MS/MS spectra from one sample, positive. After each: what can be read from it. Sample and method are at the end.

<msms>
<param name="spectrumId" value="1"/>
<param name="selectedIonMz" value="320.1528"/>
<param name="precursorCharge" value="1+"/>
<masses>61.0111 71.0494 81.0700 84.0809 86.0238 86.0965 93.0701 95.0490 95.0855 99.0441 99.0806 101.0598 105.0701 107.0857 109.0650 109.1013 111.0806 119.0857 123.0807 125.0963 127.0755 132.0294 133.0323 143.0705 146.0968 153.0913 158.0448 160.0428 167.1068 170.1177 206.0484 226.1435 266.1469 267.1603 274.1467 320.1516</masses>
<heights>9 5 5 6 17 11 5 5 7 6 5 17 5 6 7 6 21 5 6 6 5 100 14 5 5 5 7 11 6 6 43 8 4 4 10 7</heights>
<label>"C2H5S+" "C4H7O+" "C6H9+" "C5H10N+" "C3H4NO2+" "C5H12N+" "C7H9+" "C6H7O+" "C7H11+" "C5H7O2+" "C6H11O+" "C5H9O2+" "C8H9+" "C8H11+" "C7H9O+" "C8H13+" "C7H11O+" "C9H11+" "C8H11O+ (loss of C6H15NO4S)" "C8H13O+ (loss of C6H13NO4S)" "C7H11O2+ (loss of C7H15NO3S)" "C4H6NO4+ (loss of C10H20OS)" "" "C7H11O3+ (loss of C7H15NO2S)" "C10H12N+ (loss of C4H14O5S)" "C9H13O2+ (loss of C5H13NO3S)" "C6H8NO4+ (loss of C8H18OS)" "C6H10NO2S+ (loss of C8H16O3)" "C10H15O2+ (loss of C4H11NO3S)" "C9H16NO2+ (loss of C5H10O3S)" "C7H12NO4S+ (loss of C7H14O)" "C12H20NO3+ (loss of C2H6O2S)" "" "" "C13H24NO3S+ (loss of CH2O2)" "C14H26NO5S+ precursor"</label>
</msms>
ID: Likely formula C14H25NO5S ([M+H]+, ion C14H26NO5S+). Class: Carboxylic acids and derivatives. RT 2.7 min.
Structure candidates for C14H25NO5S [M+H]+, most likely first: CCCCCC(=O)CC(NC(CCSC)C(=O)O)C(=O)O (in silico) (0.17); other (0.83)

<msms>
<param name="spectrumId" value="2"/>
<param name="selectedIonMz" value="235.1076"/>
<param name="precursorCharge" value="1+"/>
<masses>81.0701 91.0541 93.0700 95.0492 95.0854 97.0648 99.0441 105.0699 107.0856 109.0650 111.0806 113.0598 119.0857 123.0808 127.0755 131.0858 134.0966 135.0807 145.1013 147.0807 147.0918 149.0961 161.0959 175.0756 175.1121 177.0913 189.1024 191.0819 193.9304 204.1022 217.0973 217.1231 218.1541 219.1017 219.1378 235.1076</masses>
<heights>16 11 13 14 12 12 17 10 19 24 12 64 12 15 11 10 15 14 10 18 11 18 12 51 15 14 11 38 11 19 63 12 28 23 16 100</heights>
<label>"C6H9+ (loss of C6H6N2O3)" "C7H7+ (loss of C5H8N2O3)" "C7H9+ (loss of C5H6N2O3)" "C6H7O+ (loss of C6H8N2O2)" "C7H11+ (loss of C5H4N2O3)" "C6H9O+ (loss of C6H6N2O2)" "C5H7O2+ (loss of C7H8N2O)" "C8H9+ (loss of C4H6N2O3)" "C8H11+ (loss of C4H4N2O3)" "C7H9O+ (loss of C5H6N2O2)" "C7H11O+ (loss of C5H4N2O2)" "C6H9O2+ (loss of C6H6N2O)" "C9H11+ (loss of C3H4N2O3)" "C8H11O+ (loss of C4H4N2O2)" "C7H11O2+ (loss of C5H4N2O)" "C10H11+ (loss of C2H4N2O3)" "C9H12N+ (loss of C3H3NO3)" "C9H11O+ (loss of C3H4N2O2)" "C11H13+ (loss of CH2N2O3)" "C10H11O+ (loss of C2H4N2O2)" "C9H11N2+ (loss of C3H4O3)" "C10H13O+ (loss of C2H2N2O2)" "C11H13O+ (loss of CH2N2O2)" "C11H11O2+ (loss of CH4N2O)" "" "C11H13O2+ (loss of CH2N2O)" "C11H13N2O+ (loss of CH2O2)" "C10H11N2O2+ (loss of C2H4O)" "" "" "C12H13N2O2+ (loss of H2O)" "" "" "" "" "C12H15N2O3+ precursor"</label>
</msms>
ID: The ion is C12H15N2O3+. RT 2.8 min.

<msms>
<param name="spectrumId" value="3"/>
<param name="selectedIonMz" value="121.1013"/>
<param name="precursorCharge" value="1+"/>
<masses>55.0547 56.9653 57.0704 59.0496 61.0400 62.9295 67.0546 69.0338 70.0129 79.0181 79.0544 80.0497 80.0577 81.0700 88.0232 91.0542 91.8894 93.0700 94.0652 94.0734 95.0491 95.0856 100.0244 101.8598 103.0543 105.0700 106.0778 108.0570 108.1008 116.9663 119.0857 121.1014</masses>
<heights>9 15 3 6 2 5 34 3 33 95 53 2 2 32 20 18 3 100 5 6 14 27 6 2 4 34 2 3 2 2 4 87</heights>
<label>"C4H7+ (loss of C5H6)" "" "" "" "" "" "C5H7+ (loss of C4H6)" "" "" "" "C6H7+ (loss of C3H6)" "" "" "C6H9+ (loss of C3H4)" "" "C7H7+ (loss of C2H6)" "" "C7H9+ (loss of C2H4)" "" "" "" "C7H11+ (loss of C2H2)" "" "" "" "C8H9+ (loss of CH4)" "" "" "" "" "" "C9H13+ precursor"</label>
</msms>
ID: The ion is C9H13+. RT 2.6 min.

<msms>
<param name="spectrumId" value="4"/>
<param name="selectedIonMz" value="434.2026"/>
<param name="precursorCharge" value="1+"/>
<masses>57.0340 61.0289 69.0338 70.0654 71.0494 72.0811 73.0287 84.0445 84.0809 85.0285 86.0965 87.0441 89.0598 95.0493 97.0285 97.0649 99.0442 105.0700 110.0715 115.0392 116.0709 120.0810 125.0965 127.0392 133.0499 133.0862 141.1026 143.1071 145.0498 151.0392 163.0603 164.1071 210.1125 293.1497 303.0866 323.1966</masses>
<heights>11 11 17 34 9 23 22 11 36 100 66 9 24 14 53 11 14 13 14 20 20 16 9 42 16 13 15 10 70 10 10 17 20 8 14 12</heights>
<label>"C3H5O+" "C2H5O2+" "C4H5O+" "" "C4H7O+" "" "C3H5O2+" "" "" "C4H5O2+" "" "C4H7O2+" "C4H9O2+" "C6H7O+" "C5H5O2+" "C6H9O+" "C5H7O2+" "C8H9+" "" "C5H7O3+" "" "" "C8H13O+" "C6H7O3+" "C5H9O4+" "C6H13O3+" "" "C8H15O2+" "C6H9O4+" "C8H7O3+" "C6H11O5+" "C10H14NO+" "C11H16NO3+" "" "C16H15O6+ (loss of C3H17NO4)" ""</label>
</msms>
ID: The ion is C19H32NO10+. RT 2.5 min.

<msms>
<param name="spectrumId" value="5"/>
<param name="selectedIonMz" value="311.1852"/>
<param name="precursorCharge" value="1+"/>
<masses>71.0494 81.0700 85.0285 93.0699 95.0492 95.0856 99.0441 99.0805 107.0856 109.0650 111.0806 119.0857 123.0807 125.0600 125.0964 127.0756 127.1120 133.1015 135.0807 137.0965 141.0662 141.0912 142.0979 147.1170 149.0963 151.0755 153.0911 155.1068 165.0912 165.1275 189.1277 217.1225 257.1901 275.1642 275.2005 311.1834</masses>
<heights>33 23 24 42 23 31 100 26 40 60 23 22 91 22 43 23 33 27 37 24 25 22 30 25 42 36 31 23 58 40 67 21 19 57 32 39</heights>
<label>"C4H7O+" "C6H9+" "C4H5O2+" "C7H9+" "C6H7O+" "C7H11+" "C5H7O2+" "C6H11O+" "C8H11+" "C7H9O+" "C7H11O+" "C9H11+ (loss of C8H16O5)" "C8H11O+ (loss of C9H16O4)" "C7H9O2+ (loss of C10H18O3)" "C8H13O+ (loss of C9H14O4)" "C7H11O2+ (loss of C10H16O3)" "C8H15O+ (loss of C9H12O4)" "C10H13+ (loss of C7H14O5)" "C9H11O+ (loss of C8H16O4)" "C9H13O+ (loss of C8H14O4)" "" "C8H13O2+ (loss of C9H14O3)" "" "C11H15+ (loss of C6H12O5)" "C10H13O+ (loss of C7H14O4)" "C9H11O2+ (loss of C8H16O3)" "C9H13O2+ (loss of C8H14O3)" "C9H15O2+ (loss of C8H12O3)" "C10H13O2+ (loss of C7H14O3)" "C11H17O+ (loss of C6H10O4)" "C13H17O+ (loss of C4H10O4)" "C14H17O2+ (loss of C3H10O3)" "" "C17H23O3+ (loss of 2 H2O)" "" "C17H27O5+ precursor"</label>
</msms>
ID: Tentative composition C17H27O5+. RT 2.7 min.

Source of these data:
Sample origin: Homo sapiens
Mass spectrometer: Q Exactive
Study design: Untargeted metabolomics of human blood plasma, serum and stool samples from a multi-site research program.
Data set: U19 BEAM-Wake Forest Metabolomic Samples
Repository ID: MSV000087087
